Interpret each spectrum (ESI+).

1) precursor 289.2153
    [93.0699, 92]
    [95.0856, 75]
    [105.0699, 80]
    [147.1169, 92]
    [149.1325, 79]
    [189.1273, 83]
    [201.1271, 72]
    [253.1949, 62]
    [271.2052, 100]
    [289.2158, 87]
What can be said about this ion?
Ion formula C19H29O2+; adduct and structure open. Eluted at 3.9 min.
Peak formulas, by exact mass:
m/z 289.2158 precursor
m/z 271.2052 C19H27O+
m/z 253.1949 C19H25+
m/z 201.1271 C14H17O+
m/z 189.1273 C13H17O+
m/z 149.1325 C11H17+
m/z 147.1169 C11H15+
m/z 105.0699 C8H9+
m/z 95.0856 C7H11+
m/z 93.0699 C7H9+

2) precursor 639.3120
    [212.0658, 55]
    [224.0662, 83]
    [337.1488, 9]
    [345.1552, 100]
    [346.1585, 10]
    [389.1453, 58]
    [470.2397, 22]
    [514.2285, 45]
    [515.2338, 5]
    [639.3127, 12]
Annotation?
Unknown. Eluted at 3.9 min.

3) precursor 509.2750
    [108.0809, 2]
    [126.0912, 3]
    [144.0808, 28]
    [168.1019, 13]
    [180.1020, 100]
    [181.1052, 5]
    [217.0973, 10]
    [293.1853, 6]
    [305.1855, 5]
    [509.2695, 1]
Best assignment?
Unassigned. Eluted at 3.9 min.

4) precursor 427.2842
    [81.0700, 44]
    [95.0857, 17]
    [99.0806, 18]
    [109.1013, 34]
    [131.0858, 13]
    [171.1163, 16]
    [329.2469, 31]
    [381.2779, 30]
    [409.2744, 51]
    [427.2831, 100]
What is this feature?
Ion formula C27H39O4+; adduct and structure open. Eluted at 3.9 min.
Peak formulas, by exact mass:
m/z 427.2831 precursor
m/z 409.2744 C27H37O3+
m/z 381.2779 C26H37O2+
m/z 329.2469 C22H33O2+
m/z 171.1163 C13H15+
m/z 131.0858 C10H11+
m/z 109.1013 C8H13+
m/z 99.0806 C6H11O+
m/z 95.0857 C7H11+
m/z 81.0700 C6H9+

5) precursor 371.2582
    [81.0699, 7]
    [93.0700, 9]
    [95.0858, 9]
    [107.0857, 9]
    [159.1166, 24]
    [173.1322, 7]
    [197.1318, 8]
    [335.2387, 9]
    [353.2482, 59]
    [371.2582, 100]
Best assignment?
Ion formula C24H35O3+; adduct and structure open. Eluted at 3.9 min.
Peak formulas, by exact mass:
m/z 371.2582 precursor
m/z 353.2482 C24H33O2+
m/z 197.1318 C15H17+
m/z 173.1322 C13H17+
m/z 159.1166 C12H15+
m/z 107.0857 C8H11+
m/z 95.0858 C7H11+
m/z 93.0700 C7H9+
m/z 81.0699 C6H9+

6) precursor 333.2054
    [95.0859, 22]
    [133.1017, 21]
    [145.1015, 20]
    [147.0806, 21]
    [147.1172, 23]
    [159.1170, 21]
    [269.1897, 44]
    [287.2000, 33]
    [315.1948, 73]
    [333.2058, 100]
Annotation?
Ion formula C20H29O4+; adduct and structure open. Eluted at 3.9 min.
Peak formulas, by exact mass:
m/z 333.2058 precursor
m/z 315.1948 C20H27O3+
m/z 287.2000 C19H27O2+
m/z 269.1897 C19H25O+
m/z 159.1170 C12H15+
m/z 147.1172 C11H15+
m/z 147.0806 C10H11O+
m/z 145.1015 C11H13+
m/z 133.1017 C10H13+
m/z 95.0859 C7H11+

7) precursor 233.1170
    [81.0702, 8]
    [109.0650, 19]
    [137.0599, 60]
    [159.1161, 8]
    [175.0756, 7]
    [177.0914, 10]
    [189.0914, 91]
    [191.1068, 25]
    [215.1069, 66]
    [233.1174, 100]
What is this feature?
Ion formula C14H17O3+; adduct and structure open. Eluted at 3.9 min.
Peak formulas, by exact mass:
m/z 233.1174 precursor
m/z 215.1069 C14H15O2+
m/z 191.1068 C12H15O2+
m/z 189.0914 C12H13O2+
m/z 177.0914 C11H13O2+
m/z 175.0756 C11H11O2+
m/z 159.1161 C12H15+
m/z 137.0599 C8H9O2+
m/z 109.0650 C7H9O+
m/z 81.0702 C6H9+

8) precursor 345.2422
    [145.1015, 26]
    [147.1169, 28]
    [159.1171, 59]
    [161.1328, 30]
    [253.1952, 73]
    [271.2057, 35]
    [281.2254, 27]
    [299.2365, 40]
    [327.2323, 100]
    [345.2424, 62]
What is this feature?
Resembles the [M+H-H2O]+ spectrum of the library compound (CC1(C(=O)O)CCCC2(C)C1CCC13CC(CCC21)C1(CO)OC31, m/z 317.2111); the precursor differs by +C2H4. That gives C22H33O3+. The scaffold is a hypothesis. Eluted at 3.9 min.
Peak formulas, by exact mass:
m/z 345.2424 precursor
m/z 327.2323 C22H31O2+
m/z 299.2365 C21H31O+
m/z 271.2057 C19H27O+
m/z 253.1952 C19H25+
m/z 161.1328 C12H17+
m/z 159.1171 C12H15+
m/z 147.1169 C11H15+
m/z 145.1015 C11H13+

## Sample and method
Organism: Rattus norvegicus
Instrument: Q Exactive
Preparation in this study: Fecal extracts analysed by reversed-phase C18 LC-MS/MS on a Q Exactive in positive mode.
Setting: normal light-dark cycle
Treatment: prebiotic diet
Material: feces
Data set: ONR Primary - Rat - fecal
Keywords: ONR, Stool, metabolomics, sleep, GNPS
